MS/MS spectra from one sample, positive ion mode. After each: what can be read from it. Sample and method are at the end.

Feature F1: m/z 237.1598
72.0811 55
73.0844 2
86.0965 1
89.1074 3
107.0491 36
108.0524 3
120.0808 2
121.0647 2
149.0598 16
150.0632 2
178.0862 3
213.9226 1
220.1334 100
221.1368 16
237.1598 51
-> The ion is C13H21N2O2+. Confidence 1.00. Retention 48 s.
Peaks: 237.1598 = C13H21N2O2+ (precursor); 220.1334 = C13H18NO2+ loss of NH3; 149.0598 = C9H9O2+ loss of C4H12N2; 107.0491 = C7H7O+; 72.0811 = C4H10N+

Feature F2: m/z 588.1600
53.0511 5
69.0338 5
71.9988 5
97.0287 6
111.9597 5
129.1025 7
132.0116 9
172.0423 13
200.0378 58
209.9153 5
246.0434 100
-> No annotation. Retention 49 s.

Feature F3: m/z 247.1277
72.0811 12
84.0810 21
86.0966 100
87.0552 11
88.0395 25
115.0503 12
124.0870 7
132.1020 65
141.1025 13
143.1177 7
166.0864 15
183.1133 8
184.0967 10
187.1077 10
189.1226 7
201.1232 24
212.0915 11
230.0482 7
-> aspartylleucine, C10H18N2O5, [M+H]+, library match (level 2). SMILES CC(C)CC(NC(=O)C(N)CC(=O)O)C(=O)O Regioisomers cannot be ruled out by MS2. Belongs to Organic acids and derivatives / Carboxylic acids and derivatives. Retention 49 s.
Peaks: 212.0915 = C10H14NO4+ loss of H2O + NH3; 201.1232 = C9H17N2O3+ loss of CH2O2; 189.1226 = C8H17N2O3+ loss of C2H2O2; 187.1077 = C8H15N2O3+ loss of C2H4O2; 184.0967 = C9H14NO3+ loss of CH5NO2; 183.1133 = C9H15N2O2+ loss of CH2O2 + H2O; 166.0864 = C9H12NO2+ loss of CH7NO3; 143.1177 = C7H15N2O+; 141.1025 = C7H13N2O+; 132.1020 = C6H14NO2+; 115.0503 = C4H7N2O2+; 88.0395 = C3H6NO2+; 87.0552 = C3H7N2O+; 86.0966 = C5H12N+; 84.0810 = C5H10N+; 72.0811 = C4H10N+

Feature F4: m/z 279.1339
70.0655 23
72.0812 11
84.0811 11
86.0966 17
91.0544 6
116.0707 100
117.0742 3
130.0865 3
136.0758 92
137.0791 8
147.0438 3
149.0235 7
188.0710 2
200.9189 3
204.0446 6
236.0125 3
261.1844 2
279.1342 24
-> C14H18N2O4, seen as [M+H]+. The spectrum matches tyrosyl-proline, NC(Cc1ccc(O)cc1)C(=O)N1CCCC1C(=O)O (MSI level 2). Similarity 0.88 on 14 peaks. Retention 52 s.
Peaks: 279.1342 = C14H19N2O4+ (precursor); 149.0235 = C8H5O3+; 147.0438 = C9H7O2+; 136.0758 = C8H10NO+ tyrosine immonium; 116.0707 = C5H10NO2+ (*N1CCCC1C(=O)O); 91.0544 = C7H7+ benzyl/tropylium; 86.0966 = C5H12N+; 84.0811 = C5H10N+; 72.0812 = C4H10N+; 70.0655 = C4H8N+ pyrrolinium (proline/pyrrolidine immonium)

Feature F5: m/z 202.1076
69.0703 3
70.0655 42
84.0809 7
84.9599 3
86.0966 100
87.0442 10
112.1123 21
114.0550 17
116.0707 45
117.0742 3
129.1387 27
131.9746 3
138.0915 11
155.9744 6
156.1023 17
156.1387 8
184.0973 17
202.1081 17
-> The ion is C9H16NO4+. Class: Carboxylic acids and derivatives. Confidence 1.00. Retention 52 s.
Peaks: 202.1081 = C9H16NO4+ (precursor); 184.0973 = C9H14NO3+ loss of H2O; 156.1023 = C8H14NO2+ loss of CH2O2; 138.0915 = C8H12NO+ loss of CH2O2 + H2O; 116.0707 = C5H10NO2+ loss of C4H6O2; 114.0550 = C5H8NO2+ loss of C4H8O2; 112.1123 = C7H14N+ loss of C2H2O4; 87.0442 = C4H7O2+; 86.0966 = C5H12N+; 84.0809 = C5H10N+; 70.0655 = C4H8N+

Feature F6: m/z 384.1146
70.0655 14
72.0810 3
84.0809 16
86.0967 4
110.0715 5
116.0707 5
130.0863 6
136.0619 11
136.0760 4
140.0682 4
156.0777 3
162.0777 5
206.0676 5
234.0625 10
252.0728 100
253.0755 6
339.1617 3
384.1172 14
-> Tentative: S-N6-succinyladenosine (C14H17N5O8, [M+H]+), C1(CO)OC(n2cnc3c(NC(CC(=O)O)C(=O)O)ncnc32)C(O)C1O, or a close isomer. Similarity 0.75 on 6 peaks. Retention 53 s.
Peaks: 384.1172 = C14H18N5O8+ (precursor); 252.0728 = C9H10N5O4+; 162.0777 = C7H8N5+; 136.0619 = C5H6N5+

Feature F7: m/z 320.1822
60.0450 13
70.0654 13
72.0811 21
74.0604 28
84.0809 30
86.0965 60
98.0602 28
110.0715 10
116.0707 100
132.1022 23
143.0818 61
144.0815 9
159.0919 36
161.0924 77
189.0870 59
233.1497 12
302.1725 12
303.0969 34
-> C13H26N3O6+; most likely C13H25N3O6 as [M+H]+. No structure assigned. Confidence 0.95. Retention 55 s.
Peaks: 302.1725 = C13H24N3O5+ loss of H2O; 233.1497 = C10H21N2O4+ loss of C3H5NO2; 189.0870 = C7H13N2O4+; 161.0924 = C6H13N2O3+; 159.0919 = C10H11N2+; 144.0815 = C10H10N+; 143.0818 = C6H11N2O2+; 132.1022 = C6H14NO2+; 116.0707 = C5H10NO2+; 110.0715 = C5H8N3+; 98.0602 = C5H8NO+; 86.0965 = C5H12N+; 84.0809 = C5H10N+; 74.0604 = C3H8NO+; 72.0811 = C4H10N+; 70.0654 = C4H8N+; 60.0450 = C2H6NO+
Chance of each structure for C13H25N3O6 [M+H]+: Ser-Thr-Ile, CCC(C)C(NC(=O)C(NC(=O)C(N)CO)C(C)O)C(=O)O, p=0.07; Ser-Thr-Leu, CC(C)CC(NC(=O)C(NC(=O)C(N)CO)C(C)O)C(=O)O, p=0.05; something else, p=0.88

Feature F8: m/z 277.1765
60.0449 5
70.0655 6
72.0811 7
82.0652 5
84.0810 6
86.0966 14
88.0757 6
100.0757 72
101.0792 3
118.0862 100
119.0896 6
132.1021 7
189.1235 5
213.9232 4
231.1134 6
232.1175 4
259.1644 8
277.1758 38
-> C12H25N2O5+; most likely C12H24N2O5 as [M+H]+. No structure assigned. Confidence 0.98. Retention 57 s.
Peaks: 277.1758 = C12H25N2O5+ (precursor); 259.1644 = C12H23N2O4+ loss of H2O; 189.1235 = C8H17N2O3+ loss of C4H8O2; 132.1021 = C6H14NO2+; 118.0862 = C5H12NO2+; 100.0757 = C5H10NO+; 88.0757 = C4H10NO+; 86.0966 = C5H12N+; 84.0810 = C5H10N+; 82.0652 = C5H8N+; 72.0811 = C4H10N+; 70.0655 = C4H8N+; 60.0449 = C2H6NO+

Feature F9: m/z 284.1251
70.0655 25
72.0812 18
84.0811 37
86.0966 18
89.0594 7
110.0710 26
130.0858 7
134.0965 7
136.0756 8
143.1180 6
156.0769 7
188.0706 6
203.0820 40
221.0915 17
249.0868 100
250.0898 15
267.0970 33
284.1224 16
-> The ion is C12H18N3O5+. Confidence 0.99. Retention 58 s.
Peaks: 284.1224 = C12H18N3O5+ (precursor); 267.0970 = C12H15N2O5+ loss of NH3; 249.0868 = C12H13N2O4+ loss of H2O + NH3; 221.0915 = C11H13N2O3+ loss of CH5NO2; 203.0820 = C11H11N2O2+ loss of CH7NO3; 188.0706 = C11H10NO2+ loss of CH8N2O3; 156.0769 = C6H10N3O2+; 143.1180 = C7H15N2O+; 136.0756 = C8H10NO+; 134.0965 = C9H12N+; 130.0858 = C6H12NO2+; 110.0710 = C5H8N3+; 89.0594 = C4H9O2+; 86.0966 = C5H12N+; 84.0811 = C5H10N+; 72.0812 = C4H10N+; 70.0655 = C4H8N+

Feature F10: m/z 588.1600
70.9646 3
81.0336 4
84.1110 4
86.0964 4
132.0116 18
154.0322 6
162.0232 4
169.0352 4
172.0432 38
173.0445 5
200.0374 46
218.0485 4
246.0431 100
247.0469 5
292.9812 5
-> No confident match or formula. Retention 59 s.

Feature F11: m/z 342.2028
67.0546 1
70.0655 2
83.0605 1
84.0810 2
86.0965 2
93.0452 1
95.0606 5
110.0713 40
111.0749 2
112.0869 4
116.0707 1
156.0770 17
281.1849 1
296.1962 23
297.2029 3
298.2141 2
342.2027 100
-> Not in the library, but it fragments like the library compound (CCCCCCCCC(=O)NC(Cc1c[nH]cn1)C(=O)O) offset by +46.0055 = +CH2O2. (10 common, 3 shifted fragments) Likely C16H27N3O5, observed as [M+H]+. Treat the relationship as a lead only. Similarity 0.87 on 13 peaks. Retention 60 s.
Peaks: 342.2027 = C16H28N3O5+ (precursor); 298.2141 = C15H28N3O3+ loss of CO2; 296.1962 = C15H26N3O3+ loss of CH2O2; 281.1849 = C15H25N2O3+ loss of CH3NO2; 156.0770 = C6H10N3O2+; 116.0707 = C5H10NO2+; 112.0869 = C5H10N3+; 110.0713 = C5H8N3+; 95.0606 = C5H7N2+; 93.0452 = C5H5N2+; 86.0965 = C5H12N+; 84.0810 = C5H10N+; 83.0605 = C4H7N2+; 70.0655 = C4H8N+

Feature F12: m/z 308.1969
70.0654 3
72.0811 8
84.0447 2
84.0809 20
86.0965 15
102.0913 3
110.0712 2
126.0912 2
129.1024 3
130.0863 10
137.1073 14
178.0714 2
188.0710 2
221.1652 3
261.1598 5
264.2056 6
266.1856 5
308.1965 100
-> The ion is C16H26N3O3+. Class: Carboxylic acids and derivatives. Confidence 1.00. Retention 61 s.
Peaks: 308.1965 = C16H26N3O3+ (precursor); 266.1856 = C14H24N3O2+ loss of C2H2O; 264.2056 = C15H26N3O+ loss of CO2; 261.1598 = C15H21N2O2+ loss of CH5NO; 221.1652 = C13H21N2O+ loss of C3H5NO2; 137.1073 = C8H13N2+; 130.0863 = C6H12NO2+; 129.1024 = C6H13N2O+; 126.0912 = C7H12NO+; 110.0712 = C5H8N3+; 102.0913 = C5H12NO+; 86.0965 = C5H12N+; 84.0809 = C5H10N+; 84.0447 = C4H6NO+; 72.0811 = C4H10N+; 70.0654 = C4H8N+
Chance of each structure for C16H25N3O3 [M+H]+: CC(=O)NC(CCCCn1c(C)nc2c1CCCC2)C(=O)O (in silico), p=0.09; CC(=O)NC(CCCCn1ccnc1C1CCCC1)C(=O)O (in silico), p=0.04; something else, p=0.87

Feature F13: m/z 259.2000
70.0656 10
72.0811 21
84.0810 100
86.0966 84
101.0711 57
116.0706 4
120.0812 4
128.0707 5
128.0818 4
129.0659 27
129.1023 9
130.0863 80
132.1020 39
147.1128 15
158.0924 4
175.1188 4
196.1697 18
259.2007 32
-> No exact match. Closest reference: isoleucyl-lysine, CCC(C)C(N)C(=O)NC(CCCCN)C(=O)O ([M+H]+ 260.1969), shifted by -0.9952 (+CH -N). (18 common, 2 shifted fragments) Ion C13H27N2O3+, neutral C13H26N2O3. The link is tentative. Retention 62 s.
Peaks: 259.2007 = C13H27N2O3+ (precursor); 147.1128 = C6H15N2O2+; 132.1020 = C6H14NO2+; 130.0863 = C6H12NO2+; 129.1023 = C6H13N2O+; 129.0659 = C5H9N2O2+; 128.0707 = C6H10NO2+; 120.0812 = C8H10N+; 101.0711 = C4H9N2O+; 86.0966 = C5H12N+; 84.0810 = C5H10N+; 72.0811 = C4H10N+; 70.0656 = C4H8N+

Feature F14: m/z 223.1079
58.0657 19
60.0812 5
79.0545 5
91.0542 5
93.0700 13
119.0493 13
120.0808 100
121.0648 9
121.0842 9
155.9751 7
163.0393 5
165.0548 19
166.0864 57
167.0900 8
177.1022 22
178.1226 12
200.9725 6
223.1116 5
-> C11H15N2O3+; most likely C11H14N2O3 as [M+H]+. No structure assigned. Confidence 0.77. Retention 63 s.
Peaks: 177.1022 = C10H13N2O+ loss of CH2O2; 166.0864 = C9H12NO2+ loss of C2H3NO; 165.0548 = C9H9O3+ loss of C2H6N2; 163.0393 = C9H7O3+ loss of C2H8N2; 121.0648 = C8H9O+; 120.0808 = C8H10N+; 119.0493 = C8H7O+; 93.0700 = C7H9+; 91.0542 = C7H7+; 79.0545 = C6H7+; 60.0812 = C3H10N+; 58.0657 = C3H8N+
Chance of each structure for C11H14N2O3 [M+H]+: Glycyl-phenylalanine, NCC(=O)NC(Cc1ccccc1)C(=O)O, p=0.11; something else, p=0.89

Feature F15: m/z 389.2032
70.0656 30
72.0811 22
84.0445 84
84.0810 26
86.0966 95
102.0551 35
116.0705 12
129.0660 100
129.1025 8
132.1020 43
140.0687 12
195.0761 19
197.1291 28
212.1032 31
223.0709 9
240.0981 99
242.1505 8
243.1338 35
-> C16H29N4O7+; most likely C16H28N4O7 as [M+H]+. No structure assigned. Confidence 0.94. Retention 66 s.
Peaks: 243.1338 = C11H19N2O4+; 242.1505 = C11H20N3O3+; 240.0981 = C10H14N3O4+; 212.1032 = C9H14N3O3+; 197.1291 = C10H17N2O2+; 195.0761 = C9H11N2O3+; 132.1020 = C6H14NO2+; 129.1025 = C6H13N2O+; 129.0660 = C5H9N2O2+; 116.0705 = C5H10NO2+; 102.0551 = C4H8NO2+; 86.0966 = C5H12N+; 84.0810 = C5H10N+; 84.0445 = C4H6NO+; 72.0811 = C4H10N+; 70.0656 = C4H8N+
Chance of each structure for C16H28N4O7 [M+H]+: Gln-Glu-Ile, CCC(C)C(NC(=O)C(CCC(=O)O)NC(=O)C(N)CCC(N)=O)C(=O)O, p=0.06; Glu-Gln-Ile, CCC(C)C(NC(=O)C(CCC(N)=O)NC(=O)C(N)CCC(=O)O)C(=O)O, p=0.04; something else, p=0.90

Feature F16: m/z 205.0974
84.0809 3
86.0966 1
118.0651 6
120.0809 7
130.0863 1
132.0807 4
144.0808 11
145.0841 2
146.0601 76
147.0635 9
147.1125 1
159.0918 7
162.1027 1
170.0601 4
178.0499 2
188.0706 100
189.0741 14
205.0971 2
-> C11H12N2O2, seen as [M+H]+. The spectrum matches Tryptophan, NC(Cc1c[nH]c2ccccc12)C(=O)O (MSI level 2). Ambiguous: O=C(O)CNCc1c[nH]c2ccccc12 fits too. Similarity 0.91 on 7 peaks. Retention 66 s.
Peaks: 205.0971 = C11H13N2O2+ (precursor); 188.0706 = C11H10NO2+ loss of NH3; 170.0601 = C11H8NO+ loss of H2O + NH3; 159.0918 = C10H11N2+ loss of CH2O2; 146.0601 = C9H8NO+ loss of C2H5NO; 144.0808 = C10H10N+ loss of CH3NO2; 132.0807 = C9H10N+ loss of C2H3NO2; 118.0651 = C8H8N+ loss of C3H5NO2

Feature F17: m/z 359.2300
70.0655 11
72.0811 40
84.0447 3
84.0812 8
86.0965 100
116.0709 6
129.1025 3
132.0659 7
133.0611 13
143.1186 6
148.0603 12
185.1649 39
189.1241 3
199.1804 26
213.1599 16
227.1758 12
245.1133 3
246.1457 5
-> C16H31N4O5+; most likely C16H30N4O5 as [M+H]+. No structure assigned. Class: Polypeptides. Confidence 0.96. Retention 67 s.
Peaks: 246.1457 = C10H20N3O4+; 227.1758 = C12H23N2O2+; 213.1599 = C11H21N2O2+; 199.1804 = C11H23N2O+; 185.1649 = C10H21N2O+; 148.0603 = C5H10NO4+; 143.1186 = C7H15N2O+; 133.0611 = C4H9N2O3+; 132.0659 = C5H10NO3+; 116.0709 = C5H10NO2+; 86.0965 = C5H12N+; 84.0812 = C5H10N+; 72.0811 = C4H10N+; 70.0655 = C4H8N+

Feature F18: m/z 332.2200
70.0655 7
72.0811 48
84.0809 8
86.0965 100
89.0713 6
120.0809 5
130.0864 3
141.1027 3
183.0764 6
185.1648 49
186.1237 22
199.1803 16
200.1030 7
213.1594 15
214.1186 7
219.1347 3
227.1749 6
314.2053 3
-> C15H30N3O5+; most likely C15H29N3O5 as [M+H]+. No structure assigned. Confidence 0.96. Retention 68 s.
Peaks: 227.1749 = C12H23N2O2+; 214.1186 = C9H16N3O3+; 213.1594 = C11H21N2O2+; 200.1030 = C8H14N3O3+; 199.1803 = C11H23N2O+; 186.1237 = C8H16N3O2+; 185.1648 = C10H21N2O+; 120.0809 = C8H10N+; 89.0713 = C3H9N2O+; 86.0965 = C5H12N+; 84.0809 = C5H10N+; 72.0811 = C4H10N+; 70.0655 = C4H8N+
Chance of each structure for C15H29N3O5 [M+H]+: Leu-Val-Thr, CC(C)CC(N)C(=O)NC(C(=O)NC(C(=O)O)C(C)O)C(C)C, p=0.09; Ile-Val-Thr, CCC(C)C(N)C(=O)NC(C(=O)NC(C(=O)O)C(C)O)C(C)C, p=0.03; something else, p=0.88

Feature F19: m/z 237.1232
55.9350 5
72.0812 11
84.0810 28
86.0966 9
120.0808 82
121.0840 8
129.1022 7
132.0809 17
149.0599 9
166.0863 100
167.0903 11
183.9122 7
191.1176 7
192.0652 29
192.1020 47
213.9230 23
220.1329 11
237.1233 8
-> The ion is C12H17N2O3+. Class: Carboxylic acids and derivatives. Confidence 1.00. Retention 68 s.
Peaks: 237.1233 = C12H17N2O3+ (precursor); 192.1020 = C11H14NO2+ loss of CH3NO; 192.0652 = C10H10NO3+ loss of C2H7N; 191.1176 = C11H15N2O+ loss of CH2O2; 166.0863 = C9H12NO2+ loss of C3H5NO; 149.0599 = C9H9O2+ loss of C3H8N2O; 132.0809 = C9H10N+; 129.1022 = C6H13N2O+; 120.0808 = C8H10N+; 86.0966 = C5H12N+; 84.0810 = C5H10N+; 72.0812 = C4H10N+
Chance of each structure for C12H16N2O3 [M+H]+: Ala-phe, CC(N)C(=O)NC(Cc1ccccc1)C(=O)O, p=0.29; 2-(ethylcarbamoylamino)-3-phenylpropanoic acid, CCNC(=O)NC(Cc1ccccc1)C(=O)O, p=0.08; beta-Ala-Phe, NCCC(=O)NC(Cc1ccccc1)C(=O)O, p=0.03; something else, p=0.60

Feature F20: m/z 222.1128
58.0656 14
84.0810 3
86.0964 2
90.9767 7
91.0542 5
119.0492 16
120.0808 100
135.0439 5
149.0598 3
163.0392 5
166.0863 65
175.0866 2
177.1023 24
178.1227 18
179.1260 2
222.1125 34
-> Level 2: C12H15NO3 | [M+H]+ | CCC(=O)NC(Cc1ccccc1)C(=O)O. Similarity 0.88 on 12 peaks. Retention 70 s.
Peaks: 222.1125 = C12H16NO3+ (precursor); 178.1227 = C11H16NO+ loss of CO2; 166.0863 = C9H12NO2+ (*NC(Cc1ccccc1)C(=O)O); 163.0392 = C9H7O3+ loss of C3H9N; 149.0598 = C9H9O2+ (*C(Cc1ccccc1)C(=O)O); 135.0439 = C8H7O2+ loss of C4H9NO; 120.0808 = C8H10N+ phenylalanine immonium; 119.0492 = C8H7O+; 91.0542 = C7H7+ benzyl/tropylium; 86.0964 = C5H12N+; 84.0810 = C5H10N+; 58.0656 = C3H8N+

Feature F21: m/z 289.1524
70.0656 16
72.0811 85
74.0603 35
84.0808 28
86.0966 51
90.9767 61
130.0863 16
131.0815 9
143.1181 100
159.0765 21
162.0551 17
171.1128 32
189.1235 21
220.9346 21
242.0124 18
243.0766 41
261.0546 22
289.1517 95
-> C14H22N2NaO3+; most likely C14H22N2O3 as [M+Na]+. No structure assigned. Class: Phenols. This ion alone may not settle the call. Confidence 0.92. Retention 76 s.
Peaks: 289.1517 = C14H22N2NaO3+ (precursor); 171.1128 = C8H15N2O2+; 162.0551 = C9H8NO2+; 159.0765 = C6H11N2O3+; 143.1181 = C7H15N2O+; 131.0815 = C5H11N2O2+; 130.0863 = C6H12NO2+; 86.0966 = C5H12N+; 84.0808 = C5H10N+; 74.0603 = C3H8NO+; 72.0811 = C4H10N+; 70.0656 = C4H8N+

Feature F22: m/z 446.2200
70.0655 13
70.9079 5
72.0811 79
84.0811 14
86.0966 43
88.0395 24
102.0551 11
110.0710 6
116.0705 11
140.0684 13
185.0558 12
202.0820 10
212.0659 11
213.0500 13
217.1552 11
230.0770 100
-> C18H32N5O8+; most likely C18H31N5O8 as [M+H]+. No structure assigned. Class: Polypeptides. Confidence 0.96. Retention 80 s.
Peaks: 230.0770 = C8H12N3O5+; 217.1552 = C10H21N2O3+; 213.0500 = C8H9N2O5+; 212.0659 = C8H10N3O4+; 202.0820 = C7H12N3O4+; 185.0558 = C7H9N2O4+; 116.0705 = C5H10NO2+; 110.0710 = C5H8N3+; 102.0551 = C4H8NO2+; 88.0395 = C3H6NO2+; 86.0966 = C5H12N+; 84.0811 = C5H10N+; 72.0811 = C4H10N+; 70.0655 = C4H8N+
Chance of each structure for C18H31N5O8 [M+H]+: CC(C)C(NC(=O)C(NC(=O)C(CC(N)=O)NC(=O)C(N)CC(=O)O)C(C)C)C(=O)O (in silico), p=0.18; something else, p=0.82

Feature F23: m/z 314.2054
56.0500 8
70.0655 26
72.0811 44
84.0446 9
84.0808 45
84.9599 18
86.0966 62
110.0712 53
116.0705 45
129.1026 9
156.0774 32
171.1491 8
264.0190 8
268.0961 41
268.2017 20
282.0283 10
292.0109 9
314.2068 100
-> The ion is C15H28N3O4+. Confidence 1.00. Retention 84 s.
Peaks: 314.2068 = C15H28N3O4+ (precursor); 268.2017 = C14H26N3O2+ loss of CH2O2; 171.1491 = C9H19N2O+; 156.0774 = C6H10N3O2+; 129.1026 = C6H13N2O+; 116.0705 = C5H10NO2+; 110.0712 = C5H8N3+; 86.0966 = C5H12N+; 84.0808 = C5H10N+; 84.0446 = C4H6NO+; 72.0811 = C4H10N+; 70.0655 = C4H8N+; 56.0500 = C3H6N+

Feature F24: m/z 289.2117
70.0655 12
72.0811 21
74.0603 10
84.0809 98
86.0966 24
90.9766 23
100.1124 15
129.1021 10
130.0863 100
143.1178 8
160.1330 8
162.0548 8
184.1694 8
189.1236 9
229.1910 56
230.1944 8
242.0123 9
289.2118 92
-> C14H29N2O4+; most likely C14H28N2O4 as [M+H]+. No structure assigned. Confidence 0.96. Retention 84 s.
Peaks: 289.2118 = C14H29N2O4+ (precursor); 229.1910 = C12H25N2O2+ loss of C2H4O2; 189.1236 = C8H17N2O3+; 184.1694 = C11H22NO+; 160.1330 = C8H18NO2+; 143.1178 = C7H15N2O+; 130.0863 = C6H12NO2+; 129.1021 = C6H13N2O+; 100.1124 = C6H14N+; 86.0966 = C5H12N+; 84.0809 = C5H10N+; 74.0603 = C3H8NO+; 72.0811 = C4H10N+; 70.0655 = C4H8N+

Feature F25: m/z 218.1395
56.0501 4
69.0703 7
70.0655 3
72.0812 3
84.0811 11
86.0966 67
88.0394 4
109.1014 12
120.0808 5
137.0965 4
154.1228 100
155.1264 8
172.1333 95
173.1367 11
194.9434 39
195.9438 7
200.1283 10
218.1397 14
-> The ion is C10H20NO4+. Class: Carboxylic acids and derivatives. Confidence 1.00. Retention 88 s.
Peaks: 218.1397 = C10H20NO4+ (precursor); 200.1283 = C10H18NO3+ loss of H2O; 172.1333 = C9H18NO2+ loss of CH2O2; 154.1228 = C9H16NO+ loss of CH2O2 + H2O; 120.0808 = C8H10N+ loss of C2H10O4; 109.1014 = C8H13+; 88.0394 = C3H6NO2+; 86.0966 = C5H12N+; 84.0811 = C5H10N+; 69.0703 = C5H9+; 56.0501 = C3H6N+

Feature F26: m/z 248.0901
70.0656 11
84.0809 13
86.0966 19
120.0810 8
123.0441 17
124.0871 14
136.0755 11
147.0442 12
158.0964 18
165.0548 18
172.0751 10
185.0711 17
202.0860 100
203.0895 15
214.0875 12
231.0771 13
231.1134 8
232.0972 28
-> C13H14NO4+; most likely C13H13NO4 as [M+H]+. No structure assigned. Confidence 0.91. Retention 89 s.
Peaks: 202.0860 = C12H12NO2+ loss of CH2O2; 172.0751 = C11H10NO+ loss of C2H4O3; 165.0548 = C9H9O3+ loss of C4H5NO; 158.0964 = C11H12N+ loss of C2H2O4; 147.0442 = C9H7O2+; 136.0755 = C8H10NO+; 123.0441 = C7H7O2+; 120.0810 = C8H10N+; 84.0809 = C5H10N+; 70.0656 = C4H8N+
Chance of each structure for C13H13NO4 [M+H]+: 2-(but-2-ynoylamino)-3-(4-hydroxyphenyl)propanoic acid, CC#CC(=O)NC(Cc1ccc(O)cc1)C(=O)O, p=0.38; something else, p=0.62

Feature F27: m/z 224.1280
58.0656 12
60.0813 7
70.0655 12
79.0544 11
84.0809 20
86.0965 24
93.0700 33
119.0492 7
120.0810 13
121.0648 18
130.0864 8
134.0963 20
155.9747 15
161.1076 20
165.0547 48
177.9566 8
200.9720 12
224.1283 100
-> The ion is C12H18NO3+. Confidence 0.95. Retention 92 s.
Peaks: 224.1283 = C12H18NO3+ (precursor); 165.0547 = C9H9O3+ loss of C3H9N; 134.0963 = C9H12N+ loss of C3H6O3; 130.0864 = C6H12NO2+ loss of C6H6O; 121.0648 = C8H9O+; 120.0810 = C8H10N+; 119.0492 = C8H7O+; 93.0700 = C7H9+; 86.0965 = C5H12N+; 84.0809 = C5H10N+; 79.0544 = C6H7+; 70.0655 = C4H8N+; 60.0813 = C3H10N+; 58.0656 = C3H8N+

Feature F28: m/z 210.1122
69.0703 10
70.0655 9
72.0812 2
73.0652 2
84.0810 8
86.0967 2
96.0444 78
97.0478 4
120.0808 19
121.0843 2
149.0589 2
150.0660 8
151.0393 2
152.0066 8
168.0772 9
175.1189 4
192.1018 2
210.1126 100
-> The ion is C11H16NO3+. Confidence 0.99. Retention 95 s.
Peaks: 210.1126 = C11H16NO3+ (precursor); 120.0808 = C8H10N+ loss of C3H6O3; 96.0444 = C5H6NO+; 84.0810 = C5H10N+; 70.0655 = C4H8N+; 69.0703 = C5H9+

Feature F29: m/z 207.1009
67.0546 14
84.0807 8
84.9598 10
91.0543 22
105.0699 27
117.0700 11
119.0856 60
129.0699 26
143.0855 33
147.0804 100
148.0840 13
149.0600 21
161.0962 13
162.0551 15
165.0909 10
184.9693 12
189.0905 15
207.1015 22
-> The ion is C12H15O3+. Confidence 1.00. Retention 96 s.
Peaks: 207.1015 = C12H15O3+ (precursor); 189.0905 = C12H13O2+ loss of H2O; 165.0909 = C10H13O2+ loss of C2H2O; 161.0962 = C11H13O+ loss of CH2O2; 149.0600 = C9H9O2+ loss of C3H6O; 147.0804 = C10H11O+ loss of C2H4O2; 143.0855 = C11H11+ loss of CH2O2 + H2O; 129.0699 = C10H9+ loss of C2H6O3; 119.0856 = C9H11+ loss of C3H4O3; 117.0700 = C9H9+ loss of C3H6O3; 105.0699 = C8H9+; 91.0543 = C7H7+; 67.0546 = C5H7+

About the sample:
Source: Mus musculus
Mass spectrometer: Q Exactive
Preparation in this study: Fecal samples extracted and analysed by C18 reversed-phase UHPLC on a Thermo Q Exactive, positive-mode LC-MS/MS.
Method: C18 RP UHPLC, Q Exactive, positive mode
Latitude and longitude as deposited: 42.06 N, 87.67 W
Time: day 2 of sleep disruption
Medium: regular chow diet
Material: feces
Strain: C57BL/6N
Treatment: control (no sleep disruption)
Data set: ONR MouseStudy
